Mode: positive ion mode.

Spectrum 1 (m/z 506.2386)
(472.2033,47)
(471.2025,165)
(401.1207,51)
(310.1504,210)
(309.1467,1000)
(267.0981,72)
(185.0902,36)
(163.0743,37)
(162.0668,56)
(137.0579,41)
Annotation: Ion C26H36NO9+, likely [M+NH4]+ of C26H32O9; structure open. Eluted at 4.1 min.
Assigned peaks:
309.1467 C20H21O3+
471.2025 C26H31O8+

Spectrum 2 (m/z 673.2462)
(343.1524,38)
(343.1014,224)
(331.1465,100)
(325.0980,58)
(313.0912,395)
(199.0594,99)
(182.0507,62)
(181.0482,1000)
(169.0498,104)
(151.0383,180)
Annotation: Composition C34H41O14+; not identified further. Class: Tannins. Eluted at 3.7 min.
Assigned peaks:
151.0383 C8H7O3+
169.0498 C8H9O4+
181.0482 C9H9O4+
199.0594 C9H11O5+
313.0912 C14H17O8+
331.1465 C26H19+
343.1014 C15H19O9+

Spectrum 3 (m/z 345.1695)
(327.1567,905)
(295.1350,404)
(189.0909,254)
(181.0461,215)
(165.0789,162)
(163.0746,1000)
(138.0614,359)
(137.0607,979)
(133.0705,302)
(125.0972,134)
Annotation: Composition C20H25O5+; not identified further. Eluted at 3.1 min.
Assigned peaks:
125.0972 C8H13O+
137.0607 C8H9O2+
163.0746 C10H11O2+
189.0909 C12H13O2+
327.1567 C20H23O4+

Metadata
Organism or sample type: Homo sapiens
Mass spectrometer: maXis
Preparation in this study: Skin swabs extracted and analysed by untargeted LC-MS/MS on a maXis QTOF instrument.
This injection: material: skin swab; clinical group: psoriasis
Project: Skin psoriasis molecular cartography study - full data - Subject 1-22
